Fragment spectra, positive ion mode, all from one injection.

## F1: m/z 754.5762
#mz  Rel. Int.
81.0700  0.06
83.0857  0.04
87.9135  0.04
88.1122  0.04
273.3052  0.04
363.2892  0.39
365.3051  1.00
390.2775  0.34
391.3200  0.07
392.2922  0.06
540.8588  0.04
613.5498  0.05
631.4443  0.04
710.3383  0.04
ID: Likely formula C43H80NO7P ([M+H]+, ion C43H81NO7P+).
Peak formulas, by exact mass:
392.2922: C20H43NO4P+
391.3200: C25H43O3+
390.2775: C20H41NO4P+
365.3051: C23H41O3+
363.2892: C23H39O3+
88.1122: C5H14N+
81.0700: C6H9+

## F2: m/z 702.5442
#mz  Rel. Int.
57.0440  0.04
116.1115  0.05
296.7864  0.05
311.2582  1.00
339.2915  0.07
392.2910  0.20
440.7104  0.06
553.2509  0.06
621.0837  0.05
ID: The ion is C39H77NO7P+.
Peak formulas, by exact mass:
392.2910: C24H40O4+•
311.2582: C19H35O3+

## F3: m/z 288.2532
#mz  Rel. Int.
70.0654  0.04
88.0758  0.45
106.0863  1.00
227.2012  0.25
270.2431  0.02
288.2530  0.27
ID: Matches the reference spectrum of Lauryl diethanolamide. Formula C16H33NO3, ion [M+H]+, structure CCCCCCCCCCCC(=O)N(CCO)CCO. Branching and double-bond position are not determined by this spectrum. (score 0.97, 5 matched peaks).
Peak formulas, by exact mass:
288.2530: C16H34NO3+ precursor
270.2431: C16H32NO2+ (H2O lost)
227.2012: C14H27O2+ (C2H7NO lost)
106.0863: C4H12NO2+
88.0758: C4H10NO+
70.0654: C4H8N+

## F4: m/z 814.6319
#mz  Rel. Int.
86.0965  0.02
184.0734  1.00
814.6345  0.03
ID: Likely formula C46H88NO8P ([M+H]+, ion C46H89NO8P+). Likely class: Glycerophospholipids.
Peak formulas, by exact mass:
814.6345: C46H89NO8P+ precursor
184.0734: C5H15NO4P+

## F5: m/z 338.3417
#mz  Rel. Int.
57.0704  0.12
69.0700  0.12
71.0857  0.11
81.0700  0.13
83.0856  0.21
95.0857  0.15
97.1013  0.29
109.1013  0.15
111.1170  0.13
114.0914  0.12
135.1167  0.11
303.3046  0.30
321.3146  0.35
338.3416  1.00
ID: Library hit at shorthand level: FA 22:1 amide | C22H43NO | [M+H]+. Double-bond position and branching are not determined.
Peak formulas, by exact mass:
338.3416: C22H44NO+ precursor
321.3146: C22H41O+ (NH3 lost)
303.3046: C22H39+ (H2O + NH3 lost)
135.1167: C10H15+
114.0914: C6H12NO+
111.1170: C8H15+
109.1013: C8H13+
97.1013: C7H13+
95.0857: C7H11+
83.0856: C6H11+
81.0700: C6H9+
71.0857: C5H11+
69.0700: C5H9+
57.0704: C4H9+

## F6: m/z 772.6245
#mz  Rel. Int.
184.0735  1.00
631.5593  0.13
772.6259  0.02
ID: Lipid: PC O-36:2 (C44H86NO7P, [M+H]+). Only the total of carbons and double bonds is known.
Peak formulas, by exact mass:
772.6259: C44H87NO7P+ precursor
184.0735: C5H15NO4P+

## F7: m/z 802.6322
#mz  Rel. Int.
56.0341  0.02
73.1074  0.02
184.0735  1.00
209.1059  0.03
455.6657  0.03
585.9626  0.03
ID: phosphatidylcholine; PC 37:1; C45H88NO8P; [M+H]+.
Peak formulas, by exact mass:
184.0735: C5H15NO4P+

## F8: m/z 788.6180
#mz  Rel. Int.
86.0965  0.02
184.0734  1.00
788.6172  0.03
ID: Likely formula C44H86NO8P ([M+H]+, ion C44H87NO8P+). Likely class: Glycerophospholipids.
Peak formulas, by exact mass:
788.6172: C44H87NO8P+ precursor
184.0734: C5H15NO4P+

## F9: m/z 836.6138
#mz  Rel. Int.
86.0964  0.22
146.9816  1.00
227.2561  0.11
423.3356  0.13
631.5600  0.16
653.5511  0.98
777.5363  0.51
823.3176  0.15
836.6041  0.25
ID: Lipid PC 38:2 (C46H88NO8P, [M+Na]+); chains and positions are not fixed. This ion alone may not settle the call.
Peak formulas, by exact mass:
146.9816: C2H5NaO4P+
86.0964: C5H12N+

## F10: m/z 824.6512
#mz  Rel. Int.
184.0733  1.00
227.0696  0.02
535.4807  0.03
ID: Level 3: PC O-40:4 | C48H90NO7P | [M+H]+.
Peak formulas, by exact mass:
184.0733: C5H15NO4P+

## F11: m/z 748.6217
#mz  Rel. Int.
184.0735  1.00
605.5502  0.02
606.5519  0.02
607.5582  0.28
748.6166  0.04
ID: Lipid: PC O-34:0 (C42H86NO7P, [M+H]+). Sum composition; the individual chains are not resolved.
Peak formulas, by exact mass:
748.6166: C42H87NO7P+ precursor
184.0735: C5H15NO4P+

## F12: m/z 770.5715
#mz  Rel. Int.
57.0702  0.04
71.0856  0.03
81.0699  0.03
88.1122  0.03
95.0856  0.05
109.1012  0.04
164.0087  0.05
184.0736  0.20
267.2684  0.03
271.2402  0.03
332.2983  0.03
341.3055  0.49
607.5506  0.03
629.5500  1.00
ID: The ion is C43H81NO8P+.
Peak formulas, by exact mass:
629.5500: C41H73O4+
341.3055: C21H41O3+
184.0736: C5H15NO4P+
95.0856: C7H11+
57.0702: C4H9+

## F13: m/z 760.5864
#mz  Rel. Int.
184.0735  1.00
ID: Likely formula C42H82NO8P ([M+H]+, ion C42H83NO8P+).
Peak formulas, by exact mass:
184.0735: C5H15NO4P+

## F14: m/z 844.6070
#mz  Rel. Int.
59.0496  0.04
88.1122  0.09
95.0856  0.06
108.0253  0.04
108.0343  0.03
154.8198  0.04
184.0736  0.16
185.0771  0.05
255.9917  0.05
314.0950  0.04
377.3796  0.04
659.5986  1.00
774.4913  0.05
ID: [M+H]+ of PS 40:2, C46H86NO10P (rule-based lipid annotation).
Peak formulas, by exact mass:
659.5986: C43H79O4+
377.3796: C26H49O+
314.0950: C17H17NO3P+
95.0856: C7H11+
88.1122: C5H14N+
59.0496: C3H7O+

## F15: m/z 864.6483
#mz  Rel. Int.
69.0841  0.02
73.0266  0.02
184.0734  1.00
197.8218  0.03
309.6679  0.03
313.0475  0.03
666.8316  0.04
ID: Level 3: PC 42:5 | C50H90NO8P | [M+H]+.
Peak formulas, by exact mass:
184.0734: C5H15NO4P+

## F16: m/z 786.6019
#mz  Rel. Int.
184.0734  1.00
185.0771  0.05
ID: The ion is C44H85NO8P+.
Peak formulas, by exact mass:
184.0734: C5H15NO4P+

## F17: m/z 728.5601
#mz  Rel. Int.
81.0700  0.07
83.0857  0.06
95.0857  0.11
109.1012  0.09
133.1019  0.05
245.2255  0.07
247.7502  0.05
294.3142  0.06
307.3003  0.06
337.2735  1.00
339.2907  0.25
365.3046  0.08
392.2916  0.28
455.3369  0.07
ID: The ion is C41H79NO7P+.
Peak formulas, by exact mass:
392.2916: C20H43NO4P+
365.3046: C23H41O3+
339.2907: C21H39O3+
337.2735: C21H37O3+
307.3003: C21H39O+
245.2255: C18H29+
133.1019: C10H13+
109.1012: C8H13+
95.0857: C7H11+
83.0857: C6H11+
81.0700: C6H9+

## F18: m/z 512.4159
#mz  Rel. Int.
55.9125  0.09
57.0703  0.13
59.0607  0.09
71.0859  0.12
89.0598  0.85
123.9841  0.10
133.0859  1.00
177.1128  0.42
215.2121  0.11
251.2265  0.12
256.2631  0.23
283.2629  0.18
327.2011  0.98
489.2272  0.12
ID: The ion is C26H58NO8+. Likely class: Organooxygen compounds.
Peak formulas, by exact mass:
327.2011: C14H31O8+
256.2631: C16H34NO+
177.1128: C8H17O4+
133.0859: C6H13O3+
89.0598: C4H9O2+
71.0859: C5H11+
57.0703: C4H9+

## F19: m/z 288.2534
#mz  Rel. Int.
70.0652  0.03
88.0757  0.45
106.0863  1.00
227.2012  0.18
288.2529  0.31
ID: [M+H]+ of C16H33NO3: Lauryl diethanolamide, CCCCCCCCCCCC(=O)N(CCO)CCO, or an isomer much like it. Likely class: Fatty Acyls.
Structure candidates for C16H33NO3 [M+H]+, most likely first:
0.16 Lauryl diethanolamide, CCCCCCCCCCCC(=O)N(CCO)CCO
0.84 other
Peak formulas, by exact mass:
288.2529: C16H34NO3+ precursor
227.2012: C14H27O2+ (C2H7NO lost)
106.0863: C4H12NO2+
88.0757: C4H10NO+

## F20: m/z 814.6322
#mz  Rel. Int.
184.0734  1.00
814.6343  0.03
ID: Likely formula C46H88NO8P ([M+H]+, ion C46H89NO8P+). Likely class: Glycerophospholipids.
Peak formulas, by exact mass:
814.6343: C46H89NO8P+ precursor
184.0734: C5H15NO4P+

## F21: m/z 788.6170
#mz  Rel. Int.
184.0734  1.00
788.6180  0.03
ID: Likely formula C44H86NO8P ([M+H]+, ion C44H87NO8P+).
Peak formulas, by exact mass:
788.6180: C44H87NO8P+ precursor
184.0734: C5H15NO4P+

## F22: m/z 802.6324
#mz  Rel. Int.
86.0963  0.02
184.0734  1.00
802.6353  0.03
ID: Likely formula C45H88NO8P ([M+H]+, ion C45H89NO8P+). Likely class: Glycerophospholipids.
Peak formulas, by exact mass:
802.6353: C45H89NO8P+ precursor
184.0734: C5H15NO4P+

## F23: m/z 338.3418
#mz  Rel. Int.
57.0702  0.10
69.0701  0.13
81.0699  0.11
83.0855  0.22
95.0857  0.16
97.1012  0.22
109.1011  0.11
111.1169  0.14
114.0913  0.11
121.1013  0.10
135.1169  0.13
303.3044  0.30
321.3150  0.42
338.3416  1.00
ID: FA 22:1 amide, C22H43NO, [M+H]+ (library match).
Peak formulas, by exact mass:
338.3416: C22H44NO+ precursor
321.3150: C22H41O+ (NH3 lost)
303.3044: C22H39+ (H2O + NH3 lost)
135.1169: C10H15+
121.1013: C9H13+
114.0913: C6H12NO+
111.1169: C8H15+
109.1011: C8H13+
97.1012: C7H13+
95.0857: C7H11+
83.0855: C6H11+
81.0699: C6H9+
69.0701: C5H9+
57.0702: C4H9+

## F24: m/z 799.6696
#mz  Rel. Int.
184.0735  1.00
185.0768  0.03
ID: Lipid SM 41:2;O2 (C46H91N2O6P, [M+H]+); chains and positions are not fixed.
Peak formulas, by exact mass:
184.0735: C5H15NO4P+

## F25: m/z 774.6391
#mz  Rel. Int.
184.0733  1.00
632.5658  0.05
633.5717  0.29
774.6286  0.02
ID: [M+H]+ of PC O-36:1, C44H88NO7P (rule-based lipid annotation). Sum composition; the individual chains are not resolved.
Peak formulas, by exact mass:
774.6286: C44H89NO7P+ precursor
184.0733: C5H15NO4P+

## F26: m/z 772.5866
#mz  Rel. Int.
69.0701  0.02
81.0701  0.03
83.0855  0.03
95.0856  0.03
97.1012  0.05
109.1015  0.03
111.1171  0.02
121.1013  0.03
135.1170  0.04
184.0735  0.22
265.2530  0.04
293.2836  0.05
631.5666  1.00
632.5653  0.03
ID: The ion is C43H83NO8P+.
Peak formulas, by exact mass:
631.5666: C41H75O4+
293.2836: C20H37O+
184.0735: C5H15NO4P+
97.1012: C7H13+

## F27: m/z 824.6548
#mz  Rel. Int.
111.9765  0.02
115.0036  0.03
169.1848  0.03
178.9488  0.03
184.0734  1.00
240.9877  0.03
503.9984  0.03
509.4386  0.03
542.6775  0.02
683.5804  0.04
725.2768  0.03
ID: ether phosphatidylcholine; PC O-40:4; C48H90NO7P; [M+H]+.
Peak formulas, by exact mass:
184.0734: C5H15NO4P+

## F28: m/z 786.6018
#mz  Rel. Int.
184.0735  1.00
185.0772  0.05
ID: The ion is C44H85NO8P+.
Peak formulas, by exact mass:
184.0735: C5H15NO4P+

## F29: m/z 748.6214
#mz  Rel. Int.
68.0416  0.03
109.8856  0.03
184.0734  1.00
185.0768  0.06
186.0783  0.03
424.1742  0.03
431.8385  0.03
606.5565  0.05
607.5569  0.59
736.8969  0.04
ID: Lipid: PC O-34:0 (C42H86NO7P, [M+H]+). Sum composition; the individual chains are not resolved.
Peak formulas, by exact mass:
606.5565: C35H77NO4P+
184.0734: C5H15NO4P+

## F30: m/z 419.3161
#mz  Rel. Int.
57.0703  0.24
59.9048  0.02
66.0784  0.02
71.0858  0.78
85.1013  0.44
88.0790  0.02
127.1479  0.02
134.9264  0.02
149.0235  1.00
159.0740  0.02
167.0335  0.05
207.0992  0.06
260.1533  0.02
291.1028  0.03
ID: Formula C26H42O4 ([M+H]+), rings plus double bonds: 6. No structure assigned.
Peak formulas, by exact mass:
167.0335: C8H7O4+
149.0235: C8H5O3+
85.1013: C6H13+
71.0858: C5H11+
57.0703: C4H9+

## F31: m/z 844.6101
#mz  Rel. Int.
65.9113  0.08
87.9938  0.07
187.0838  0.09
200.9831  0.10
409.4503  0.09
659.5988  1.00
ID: Lipid: PS 40:2 (C46H86NO10P, [M+H]+). Sum composition; the individual chains are not resolved.
Peak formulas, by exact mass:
659.5988: C43H79O4+

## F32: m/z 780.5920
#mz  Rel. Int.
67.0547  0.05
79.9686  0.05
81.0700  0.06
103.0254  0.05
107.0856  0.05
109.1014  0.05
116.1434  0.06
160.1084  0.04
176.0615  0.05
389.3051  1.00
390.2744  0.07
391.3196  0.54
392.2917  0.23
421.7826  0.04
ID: Likely formula C45H82NO7P ([M+H]+, ion C45H83NO7P+).
Peak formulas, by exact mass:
392.2917: C20H43NO4P+
391.3196: C25H43O3+
389.3051: C25H41O3+
116.1434: C7H18N+
109.1014: C8H13+
107.0856: C8H11+
81.0700: C6H9+
67.0547: C5H7+

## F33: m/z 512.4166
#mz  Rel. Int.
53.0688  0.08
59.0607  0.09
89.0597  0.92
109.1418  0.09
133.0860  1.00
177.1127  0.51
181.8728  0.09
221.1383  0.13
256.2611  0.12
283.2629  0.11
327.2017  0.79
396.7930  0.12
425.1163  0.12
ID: Likely formula C26H54O8 ([M+NH4]+, ion C26H58NO8+). Likely class: Organooxygen compounds.
Structure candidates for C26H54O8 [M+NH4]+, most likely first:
0.30 Dodecylheptaglycol, CCCCCCCCCCCCOCCOCCOCCOCCOCCOCCOCCO
0.05 CCCCCCCCCCC(C)OCCOCCOCCOCCOCCOCCOCCO (in silico)
0.65 other
Peak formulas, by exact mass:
327.2017: C14H31O8+
221.1383: C10H21O5+
177.1127: C8H17O4+
133.0860: C6H13O3+
89.0597: C4H9O2+

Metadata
Organism or sample type: Homo sapiens
Acquired on: Thermo Q Exactive Orbitrap
Run details: strain: LNCaP AI; method: positive polarity, reversed-phase C18; extract: butanol-methanol (1:1); material: LNCaP AI cells; chromatography: Reversed phase; Acquity CSH C18 (100 x 2.1mm, 1.7um)
Project: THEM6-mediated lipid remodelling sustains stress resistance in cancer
